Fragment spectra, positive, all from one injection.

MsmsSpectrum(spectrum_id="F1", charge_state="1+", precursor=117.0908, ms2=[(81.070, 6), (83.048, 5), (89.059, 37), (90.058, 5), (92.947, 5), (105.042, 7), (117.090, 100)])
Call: Ion C6H13O2+, likely [M+H]+ of C6H12O2; structure open. Estimated probability 0.95. Retention time: 198 s.
Possible structures for C6H12O2 [M+H]+ (probability): 0.17 4-Methylvaleric acid, CC(C)CCC(=O)O; 0.08 2-Methylvaleric Acid, CCCC(C)C(=O)O; 0.07 2,2-dimethylbutyric acid, CCC(C)(C)C(=O)O; 0.07 Butyl acetate, CCCCOC(C)=O; 0.04 Ethyl isobutyrate, CCOC(=O)C(C)C; 0.57 none of these
Fragment ions: m/z 81.070 C6H9+ loss of 2 H2O; m/z 83.048 C5H7O+ loss of CH6O; m/z 89.059 C4H9O2+ loss of C2H4; m/z 117.090 precursor

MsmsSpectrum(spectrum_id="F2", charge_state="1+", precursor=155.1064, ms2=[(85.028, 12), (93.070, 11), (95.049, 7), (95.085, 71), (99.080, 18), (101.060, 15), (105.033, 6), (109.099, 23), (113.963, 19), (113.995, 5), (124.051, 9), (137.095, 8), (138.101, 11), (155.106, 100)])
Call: The ion is C9H15O2+. Estimated probability 1.00. Retention time: 216 s.
Possible structures for C9H14O2 [M+H]+ (probability): 0.13 5-pentyl-3H-furan-2-one, CCCCCC1=CCC(=O)O1; 0.04 2-(2,4-dimethylcyclopent-3-en-1-yl)acetic acid, CC1=CC(C)C(CC(=O)O)C1; 0.03 2-spiro[3.3]heptan-3-ylacetic acid, O=C(O)CC1CCC12CCC2; 0.80 none of these
Fragment ions: m/z 85.028 C4H5O2+ loss of C5H10; m/z 93.070 C7H9+ loss of C2H6O2; m/z 95.049 C6H7O+ loss of C3H8O; m/z 95.085 C7H11+ loss of C2H4O2; m/z 99.080 C6H11O+ loss of C3H4O; m/z 101.060 C5H9O2+ loss of C4H6; m/z 137.095 C9H13O+ loss of H2O; m/z 155.106 precursor

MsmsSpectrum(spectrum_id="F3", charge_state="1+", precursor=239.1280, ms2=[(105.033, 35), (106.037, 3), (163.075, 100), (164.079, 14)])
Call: Ion C13H19O4+, likely [M+H]+ of C13H18O4; structure open. Estimated probability 1.00. Retention time: 228 s.
Possible structures for C13H18O4 [M+H]+ (probability): 0.19 1-(2-hydroxypropoxy)propan-2-yl benzoate, CC(O)COCC(C)OC(=O)c1ccccc1; 0.09 1-(1-hydroxypropan-2-yloxy)propan-2-yl benzoate, CC(CO)OCC(C)OC(=O)c1ccccc1; 0.08 2-(2-hydroxypropoxy)propyl benzoate, CC(O)COC(C)COC(=O)c1ccccc1; 0.06 3-(3-hydroxypropoxy)propyl benzoate, O=C(OCCCOCCCO)c1ccccc1; 0.04 2-(1-hydroxypropan-2-yloxy)propyl benzoate, CC(CO)OC(C)COC(=O)c1ccccc1; 0.54 none of these
Fragment ions: m/z 105.033 C7H5O+; m/z 163.075 C10H11O2+ loss of C3H8O2

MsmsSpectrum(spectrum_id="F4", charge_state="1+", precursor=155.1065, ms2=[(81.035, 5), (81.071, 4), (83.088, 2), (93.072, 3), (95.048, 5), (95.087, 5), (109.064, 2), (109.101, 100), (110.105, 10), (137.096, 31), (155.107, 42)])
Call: Ion C9H15O2+, likely [M+H]+ of C9H14O2; structure open. Estimated probability 0.98. Retention time: 249 s.
Possible structures for C9H14O2 [M+H]+ (probability): 0.43 2-nonen-4-olide, CCCCCC1C=CC(=O)O1; 0.05 2-butan-2-yl-2,3-dihydropyran-6-one, CCC(C)C1CC=CC(=O)O1; 0.03 2-butyl-3-methyl-2H-furan-5-one, CCCCC1OC(=O)C=C1C; 0.49 none of these
Fragment ions: m/z 95.048 C6H7O+ loss of C3H8O; m/z 109.101 C8H13+ loss of CH2O2; m/z 137.096 C9H13O+ loss of H2O; m/z 155.107 precursor

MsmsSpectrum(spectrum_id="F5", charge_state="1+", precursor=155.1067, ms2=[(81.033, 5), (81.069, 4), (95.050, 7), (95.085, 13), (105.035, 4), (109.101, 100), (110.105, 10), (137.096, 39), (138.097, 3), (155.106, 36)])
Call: Ion C9H15O2+, likely [M+H]+ of C9H14O2; structure open. Estimated probability 0.98. Retention time: 251 s.
Possible structures for C9H14O2 [M+H]+ (probability): 0.43 2-nonen-4-olide, CCCCCC1C=CC(=O)O1; 0.05 2-butan-2-yl-2,3-dihydropyran-6-one, CCC(C)C1CC=CC(=O)O1; 0.03 2-butyl-3-methyl-2H-furan-5-one, CCCCC1OC(=O)C=C1C; 0.49 none of these
Fragment ions: m/z 81.033 C5H5O+ loss of C4H10O; m/z 81.069 C6H9+ loss of C3H6O2; m/z 95.050 C6H7O+ loss of C3H8O; m/z 95.085 C7H11+ loss of C2H4O2; m/z 109.101 C8H13+ loss of CH2O2; m/z 137.096 C9H13O+ loss of H2O; m/z 155.106 precursor

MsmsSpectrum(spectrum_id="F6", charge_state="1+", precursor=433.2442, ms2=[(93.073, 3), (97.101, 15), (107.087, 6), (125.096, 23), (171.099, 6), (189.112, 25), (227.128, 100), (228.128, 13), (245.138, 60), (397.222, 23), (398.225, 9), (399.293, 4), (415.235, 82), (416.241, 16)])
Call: Best ion formula, uncertain: C21H37O9+. Retention time: 251 s.
Fragment ions: m/z 97.101 C7H13+; m/z 125.096 C8H13O+; m/z 189.112 C9H17O4+; m/z 227.128 C12H19O4+; m/z 245.138 C12H21O5+; m/z 397.222 C21H33O7+ loss of 2 H2O

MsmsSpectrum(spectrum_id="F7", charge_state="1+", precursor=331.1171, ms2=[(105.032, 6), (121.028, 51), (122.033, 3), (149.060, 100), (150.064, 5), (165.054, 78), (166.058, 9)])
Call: Ion C18H19O6+, likely [M+H]+ of C18H18O6; structure open. Estimated probability 0.96. Retention time: 268 s.
Possible structures for C18H18O6 [M+H]+ (probability): 0.15 O=C(OCCOCCOC(=O)c1ccc(O)cc1)c1ccccc1 (in silico); 0.03 O=C(OCCOCCOC(=O)c1ccccc1O)c1ccccc1 (in silico); 0.82 none of these
Fragment ions: m/z 121.028 C7H5O2+; m/z 149.060 C9H9O2+; m/z 165.054 C9H9O3+

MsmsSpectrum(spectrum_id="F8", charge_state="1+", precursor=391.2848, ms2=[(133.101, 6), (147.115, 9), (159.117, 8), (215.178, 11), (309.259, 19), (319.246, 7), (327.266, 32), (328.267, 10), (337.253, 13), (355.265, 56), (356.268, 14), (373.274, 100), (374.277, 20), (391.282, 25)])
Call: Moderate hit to 12-Ketolithocholic acid, CC(CCC(=O)O)C1CCC2C3CCC4CC(O)CCC4(C)C3CC(=O)C12C; C24H38O4 as [M+H]+. The formula is firmer than the structure. Retention time: 284 s.
Fragment ions: m/z 133.101 C10H13+; m/z 159.117 C12H15+; m/z 215.178 C16H23+; m/z 309.259 C23H33+ loss of CH6O4; m/z 327.266 C23H35O+ loss of CH2O2 + H2O; m/z 337.253 C24H33O+ loss of 3 H2O; m/z 355.265 C24H35O2+ loss of 2 H2O; m/z 373.274 C24H37O3+ loss of H2O; m/z 391.282 precursor

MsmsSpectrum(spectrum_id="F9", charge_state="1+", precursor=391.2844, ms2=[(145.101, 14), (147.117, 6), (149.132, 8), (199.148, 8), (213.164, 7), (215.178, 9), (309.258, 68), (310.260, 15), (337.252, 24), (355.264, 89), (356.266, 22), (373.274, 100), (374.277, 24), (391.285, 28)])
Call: 12-Ketolithocholic acid, C24H38O4, [M+H]+, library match (level 2). SMILES CC(CCC(=O)O)C1CCC2C3CCC4CC(O)CCC4(C)C3CC(=O)C12C. Class: Steroids and steroid derivatives. Retention time: 296 s.
Fragment ions: m/z 145.101 C11H13+; m/z 149.132 C11H17+; m/z 199.148 C15H19+; m/z 213.164 C16H21+; m/z 215.178 C16H23+; m/z 309.258 C23H33+ loss of CH6O4; m/z 337.252 C24H33O+ loss of 3 H2O; m/z 355.264 C24H35O2+ loss of 2 H2O; m/z 373.274 C24H37O3+ loss of H2O; m/z 391.285 precursor

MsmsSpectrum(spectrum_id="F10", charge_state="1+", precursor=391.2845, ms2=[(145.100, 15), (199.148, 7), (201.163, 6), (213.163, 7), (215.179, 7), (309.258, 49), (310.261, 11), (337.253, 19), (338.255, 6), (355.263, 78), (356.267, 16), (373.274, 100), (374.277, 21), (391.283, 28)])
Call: [M+H]+, C24H38O4, CC(CCC(=O)O)C1CCC2C3CCC4CC(O)CCC4(C)C3CC(=O)C12C, 12-Ketolithocholic acid [level 2]. Class: Steroids and steroid derivatives. Retention time: 297 s.
Fragment ions: m/z 145.100 C11H13+; m/z 199.148 C15H19+; m/z 201.163 C15H21+; m/z 213.163 C16H21+; m/z 215.179 C16H23+; m/z 309.258 C23H33+ loss of CH6O4; m/z 337.253 C24H33O+ loss of 3 H2O; m/z 355.263 C24H35O2+ loss of 2 H2O; m/z 373.274 C24H37O3+ loss of H2O; m/z 391.283 precursor

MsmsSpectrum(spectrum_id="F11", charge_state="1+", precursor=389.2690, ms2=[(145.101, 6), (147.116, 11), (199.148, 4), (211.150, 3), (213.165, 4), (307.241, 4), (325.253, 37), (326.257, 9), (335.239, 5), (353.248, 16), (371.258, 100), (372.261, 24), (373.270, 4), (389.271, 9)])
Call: The ion is C24H37O4+. Class: Steroids and steroid derivatives. Estimated probability 1.00. Retention time: 300 s.
Fragment ions: m/z 145.101 C11H13+; m/z 147.116 C11H15+; m/z 199.148 C15H19+; m/z 325.253 C23H33O+ loss of CH2O2 + H2O; m/z 353.248 C24H33O2+ loss of 2 H2O; m/z 371.258 C24H35O3+ loss of H2O; m/z 389.271 precursor

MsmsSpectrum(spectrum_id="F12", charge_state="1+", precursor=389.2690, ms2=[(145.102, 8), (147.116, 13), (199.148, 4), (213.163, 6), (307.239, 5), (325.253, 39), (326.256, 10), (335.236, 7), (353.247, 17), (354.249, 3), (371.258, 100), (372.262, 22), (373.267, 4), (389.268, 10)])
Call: The ion is C24H37O4+. Estimated probability 1.00. Retention time: 301 s.
Fragment ions: m/z 145.102 C11H13+; m/z 147.116 C11H15+; m/z 199.148 C15H19+; m/z 213.163 C16H21+; m/z 325.253 C23H33O+ loss of CH2O2 + H2O; m/z 335.236 C24H31O+ loss of 3 H2O; m/z 353.247 C24H33O2+ loss of 2 H2O; m/z 371.258 C24H35O3+ loss of H2O; m/z 389.268 precursor

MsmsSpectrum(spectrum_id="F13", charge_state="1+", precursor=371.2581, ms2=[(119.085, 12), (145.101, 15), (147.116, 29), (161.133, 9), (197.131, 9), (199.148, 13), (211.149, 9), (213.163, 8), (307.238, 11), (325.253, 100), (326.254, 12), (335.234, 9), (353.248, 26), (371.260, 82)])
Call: The ion is C24H35O3+. Class: Steroids and steroid derivatives. Estimated probability 1.00. Retention time: 301 s.
Fragment ions: m/z 119.085 C9H11+; m/z 145.101 C11H13+; m/z 197.131 C15H17+; m/z 199.148 C15H19+; m/z 211.149 C16H19+; m/z 213.163 C16H21+; m/z 325.253 C23H33O+ loss of CH2O2; m/z 353.248 C24H33O2+ loss of H2O; m/z 371.260 precursor

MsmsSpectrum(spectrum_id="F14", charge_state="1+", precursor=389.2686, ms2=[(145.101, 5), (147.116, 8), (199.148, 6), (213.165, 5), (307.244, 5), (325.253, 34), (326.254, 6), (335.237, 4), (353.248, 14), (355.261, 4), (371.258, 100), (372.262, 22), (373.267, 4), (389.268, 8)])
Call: The ion is C24H37O4+. Estimated probability 1.00. Retention time: 302 s.
Fragment ions: m/z 145.101 C11H13+; m/z 147.116 C11H15+; m/z 199.148 C15H19+; m/z 325.253 C23H33O+ loss of CH2O2 + H2O; m/z 353.248 C24H33O2+ loss of 2 H2O; m/z 371.258 C24H35O3+ loss of H2O; m/z 389.268 precursor

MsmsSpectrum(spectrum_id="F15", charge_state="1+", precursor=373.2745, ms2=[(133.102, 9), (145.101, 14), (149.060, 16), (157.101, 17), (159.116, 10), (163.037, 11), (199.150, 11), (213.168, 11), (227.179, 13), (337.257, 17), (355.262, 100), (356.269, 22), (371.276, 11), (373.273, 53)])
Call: The ion is C24H37O3+. Estimated probability 0.99. Retention time: 304 s.
Fragment ions: m/z 133.102 C10H13+; m/z 145.101 C11H13+; m/z 149.060 C9H9O2+; m/z 157.101 C12H13+; m/z 159.116 C12H15+; m/z 227.179 C17H23+; m/z 355.262 C24H35O2+ loss of H2O; m/z 356.269 C24H36O2+•; m/z 373.273 precursor

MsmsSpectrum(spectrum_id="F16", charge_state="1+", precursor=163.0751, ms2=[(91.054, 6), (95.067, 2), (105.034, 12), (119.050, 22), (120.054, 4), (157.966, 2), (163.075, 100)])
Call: The ion is C10H11O2+. Estimated probability 1.00. Retention time: 336 s.
Fragment ions: m/z 91.054 C7H7+ loss of C3H4O2; m/z 105.034 C7H5O+ loss of C3H6O; m/z 119.050 C8H7O+ loss of C2H4O; m/z 163.075 precursor

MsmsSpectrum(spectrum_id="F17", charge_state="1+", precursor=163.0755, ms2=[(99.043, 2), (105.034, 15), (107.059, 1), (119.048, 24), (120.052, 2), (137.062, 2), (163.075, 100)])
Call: The ion is C10H11O2+. Estimated probability 1.00. Retention time: 336 s.
Possible structures for C10H10O2 [M+H]+ (probability): 0.14 Benzoylacetone, CC(=O)CC(=O)c1ccccc1; 0.86 none of these
Fragment ions: m/z 105.034 C7H5O+ loss of C3H6O; m/z 119.048 C8H7O+ loss of C2H4O; m/z 163.075 precursor

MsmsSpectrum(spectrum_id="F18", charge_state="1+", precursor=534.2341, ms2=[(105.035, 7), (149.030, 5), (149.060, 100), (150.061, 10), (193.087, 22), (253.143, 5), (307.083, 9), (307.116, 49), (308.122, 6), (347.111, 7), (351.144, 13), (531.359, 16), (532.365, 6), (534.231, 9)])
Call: Ion C27H36NO10+, likely [M+NH4]+ of C27H32O10; structure open. Class: Benzene and substituted derivatives. Estimated probability 0.92. Retention time: 341 s.
Possible structures for C27H32O10 [M+NH4]+ (probability): 0.20 O=C(CCCC(=O)OCCOCCOC(=O)c1ccccc1)OCCOCCOC(=O)c1ccccc1 (in silico); 0.80 none of these
Fragment ions: m/z 149.060 C9H9O2+; m/z 193.087 C11H13O3+; m/z 253.143 C14H21O4+; m/z 307.116 C16H19O6+; m/z 347.111 C18H19O7+; m/z 351.144 C18H23O7+; m/z 534.231 precursor

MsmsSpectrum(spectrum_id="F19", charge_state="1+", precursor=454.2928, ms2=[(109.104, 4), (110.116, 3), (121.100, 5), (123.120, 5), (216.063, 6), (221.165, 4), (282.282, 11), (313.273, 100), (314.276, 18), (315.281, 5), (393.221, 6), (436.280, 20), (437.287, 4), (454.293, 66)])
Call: lysophosphatidylethanolamine; LPE 16:0; C21H44NO7P; [M+H]+. The spectrum gives chain length, not branching or attachment site. Retention time: 342 s.
Fragment ions: m/z 121.100 C9H13+; m/z 216.063 C5H15NO6P+; m/z 313.273 C19H37O3+; m/z 436.280 C21H43NO6P+ loss of H2O; m/z 454.293 precursor

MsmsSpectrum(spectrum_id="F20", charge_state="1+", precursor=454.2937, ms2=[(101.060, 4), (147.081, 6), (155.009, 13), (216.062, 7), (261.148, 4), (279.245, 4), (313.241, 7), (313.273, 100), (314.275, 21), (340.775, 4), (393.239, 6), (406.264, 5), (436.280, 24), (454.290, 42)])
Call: Level 3: LPE 16:0 | C21H44NO7P | [M+H]+. The spectrum gives chain length, not branching or attachment site. Retention time: 342 s.
Fragment ions: m/z 147.081 C10H11O+; m/z 216.062 C5H15NO6P+; m/z 313.273 C19H37O3+; m/z 393.239 C19H38O6P+ loss of C2H7NO; m/z 436.280 C21H43NO6P+ loss of H2O; m/z 454.290 precursor

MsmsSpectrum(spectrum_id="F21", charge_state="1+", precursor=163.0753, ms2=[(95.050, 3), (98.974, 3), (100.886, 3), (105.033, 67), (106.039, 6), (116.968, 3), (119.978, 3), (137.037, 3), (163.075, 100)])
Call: The ion is C10H11O2+. Estimated probability 1.00. Retention time: 343 s.
Possible structures for C10H10O2 [M+H]+ (probability): 0.15 Allyl benzoate, C=CCOC(=O)c1ccccc1; 0.15 Benzoylacetone, CC(=O)CC(=O)c1ccccc1; 0.70 none of these
Fragment ions: m/z 105.033 C7H5O+ loss of C3H6O; m/z 163.075 precursor

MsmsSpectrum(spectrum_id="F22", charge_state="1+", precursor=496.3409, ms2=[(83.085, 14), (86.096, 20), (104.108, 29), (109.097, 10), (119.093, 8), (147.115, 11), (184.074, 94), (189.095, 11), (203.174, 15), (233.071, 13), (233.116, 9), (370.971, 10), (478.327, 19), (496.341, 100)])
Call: Level 3: LPC 16:0 | C24H50NO7P | [M+H]+. Retention time: 346 s.
Fragment ions: m/z 83.085 C6H11+; m/z 86.096 C5H12N+; m/z 104.108 C5H14NO+; m/z 184.074 C5H15NO4P+; m/z 233.116 C14H17O3+; m/z 478.327 C24H49NO6P+ loss of H2O; m/z 496.341 precursor

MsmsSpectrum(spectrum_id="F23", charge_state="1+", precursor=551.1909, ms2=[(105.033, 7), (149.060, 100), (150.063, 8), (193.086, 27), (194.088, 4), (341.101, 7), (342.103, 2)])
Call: Ion C30H31O10+, likely [M+H]+ of C30H30O10; structure open. Class: Benzene and substituted derivatives. Estimated probability 0.98. Retention time: 353 s.
Possible structures for C30H30O10 [M+H]+ (probability): 0.22 O=C(OCCOCCOC(=O)c1ccccc1C(=O)OCCOCCOC(=O)c1ccccc1)c1ccccc1 (in silico); 0.78 none of these
Fragment ions: m/z 105.033 C7H5O+; m/z 149.060 C9H9O2+; m/z 193.086 C11H13O3+; m/z 341.101 C19H17O6+

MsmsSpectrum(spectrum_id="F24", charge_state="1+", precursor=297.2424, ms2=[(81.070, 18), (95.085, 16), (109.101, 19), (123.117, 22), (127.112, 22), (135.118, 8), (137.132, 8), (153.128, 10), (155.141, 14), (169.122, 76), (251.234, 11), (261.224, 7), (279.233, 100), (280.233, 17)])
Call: The ion is C18H33O3+. Estimated probability 1.00. Retention time: 373 s.
Fragment ions: m/z 81.070 C6H9+; m/z 95.085 C7H11+; m/z 109.101 C8H13+; m/z 123.117 C9H15+; m/z 127.112 C8H15O+; m/z 137.132 C10H17+; m/z 153.128 C10H17O+; m/z 169.122 C10H17O2+; m/z 279.233 C18H31O2+ loss of H2O

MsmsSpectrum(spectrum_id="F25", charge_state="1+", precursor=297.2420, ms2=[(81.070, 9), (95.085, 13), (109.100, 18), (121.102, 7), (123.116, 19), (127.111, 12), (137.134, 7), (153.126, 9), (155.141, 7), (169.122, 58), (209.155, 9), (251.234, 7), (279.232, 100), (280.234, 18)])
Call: The ion is C18H33O3+. Estimated probability 1.00. Retention time: 374 s.
Fragment ions: m/z 81.070 C6H9+; m/z 95.085 C7H11+; m/z 109.100 C8H13+; m/z 123.116 C9H15+; m/z 127.111 C8H15O+; m/z 153.126 C10H17O+; m/z 169.122 C10H17O2+; m/z 279.232 C18H31O2+ loss of H2O

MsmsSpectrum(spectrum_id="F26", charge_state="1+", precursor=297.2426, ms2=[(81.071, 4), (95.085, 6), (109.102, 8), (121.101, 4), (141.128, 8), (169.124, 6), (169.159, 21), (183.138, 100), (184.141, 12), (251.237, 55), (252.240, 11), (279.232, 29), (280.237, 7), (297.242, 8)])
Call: The ion is C18H33O3+. Estimated probability 0.99. Retention time: 376 s.
Fragment ions: m/z 81.071 C6H9+; m/z 95.085 C7H11+; m/z 109.102 C8H13+; m/z 169.159 C11H21O+; m/z 183.138 C11H19O2+; m/z 251.237 C17H31O+ loss of CH2O2; m/z 279.232 C18H31O2+ loss of H2O; m/z 297.242 precursor

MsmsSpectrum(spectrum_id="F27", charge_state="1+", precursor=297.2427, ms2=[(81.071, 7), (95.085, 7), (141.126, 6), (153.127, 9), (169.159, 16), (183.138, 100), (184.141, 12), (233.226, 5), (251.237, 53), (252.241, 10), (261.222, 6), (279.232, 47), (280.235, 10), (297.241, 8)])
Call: The ion is C18H33O3+. Estimated probability 1.00. Retention time: 377 s.
Fragment ions: m/z 95.085 C7H11+; m/z 153.127 C10H17O+; m/z 169.159 C11H21O+; m/z 183.138 C11H19O2+; m/z 233.226 C17H29+ loss of CH2O2 + H2O; m/z 251.237 C17H31O+ loss of CH2O2; m/z 261.222 C18H29O+ loss of 2 H2O; m/z 279.232 C18H31O2+ loss of H2O; m/z 297.241 precursor

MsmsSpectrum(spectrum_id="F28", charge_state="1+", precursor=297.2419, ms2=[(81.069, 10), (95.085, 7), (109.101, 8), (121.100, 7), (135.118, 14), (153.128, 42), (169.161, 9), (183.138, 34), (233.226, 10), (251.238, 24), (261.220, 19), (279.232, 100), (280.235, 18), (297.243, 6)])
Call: Ion C18H33O3+, likely [M+H]+ of C18H32O3; structure open. Estimated probability 0.85. Retention time: 378 s.
Fragment ions: m/z 95.085 C7H11+; m/z 109.101 C8H13+; m/z 121.100 C9H13+; m/z 153.128 C10H17O+; m/z 183.138 C11H19O2+; m/z 233.226 C17H29+ loss of CH2O2 + H2O; m/z 261.220 C18H29O+ loss of 2 H2O; m/z 279.232 C18H31O2+ loss of H2O; m/z 297.243 precursor

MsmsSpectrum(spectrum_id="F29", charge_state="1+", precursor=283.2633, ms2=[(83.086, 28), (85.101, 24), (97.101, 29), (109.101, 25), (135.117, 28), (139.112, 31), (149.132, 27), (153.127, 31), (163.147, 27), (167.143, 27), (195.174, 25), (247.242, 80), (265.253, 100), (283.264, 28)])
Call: The ion is C18H35O2+. Estimated probability 1.00. Retention time: 382 s.
Fragment ions: m/z 83.086 C6H11+; m/z 85.101 C6H13+; m/z 97.101 C7H13+; m/z 109.101 C8H13+; m/z 135.117 C10H15+; m/z 139.112 C9H15O+; m/z 149.132 C11H17+; m/z 153.127 C10H17O+; m/z 167.143 C11H19O+; m/z 195.174 C13H23O+ loss of C5H12O; m/z 247.242 C18H31+ loss of 2 H2O; m/z 265.253 C18H33O+ loss of H2O; m/z 283.264 precursor

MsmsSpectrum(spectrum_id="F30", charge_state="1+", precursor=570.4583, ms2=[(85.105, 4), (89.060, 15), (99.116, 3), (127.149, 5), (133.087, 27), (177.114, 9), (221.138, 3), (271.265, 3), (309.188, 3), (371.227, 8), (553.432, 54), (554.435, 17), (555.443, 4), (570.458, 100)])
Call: Ion C29H64NO9+, likely [M+NH4]+ of C29H60O9; structure open. Class: Organooxygen compounds. Estimated probability 0.95. Retention time: 392 s.
Possible structures for C29H60O9 [M+NH4]+ (probability): 0.33 CCCCCCCCCCCCCOCCOCCOCCOCCOCCOCCOCCOCCO; 0.07 CC(C)CCCCCCCCCCOCCOCCOCCOCCOCCOCCOCCOCCO; 0.60 none of these
Fragment ions: m/z 89.060 C4H9O2+; m/z 99.116 C7H15+; m/z 127.149 C9H19+; m/z 133.087 C6H13O3+; m/z 177.114 C11H15NO+•; m/z 221.138 C10H21O5+; m/z 371.227 C16H35O9+; m/z 553.432 C29H61O9+ loss of NH3; m/z 570.458 precursor

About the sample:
Species: Homo sapiens
Acquired on: maXis
Preparation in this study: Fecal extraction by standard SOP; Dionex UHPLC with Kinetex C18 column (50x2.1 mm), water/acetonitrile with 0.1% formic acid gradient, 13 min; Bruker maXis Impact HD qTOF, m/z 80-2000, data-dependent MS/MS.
Material: feces
Dataset: Danone fermentation study
Tags: fecal, fermentation, fermented foods
Repository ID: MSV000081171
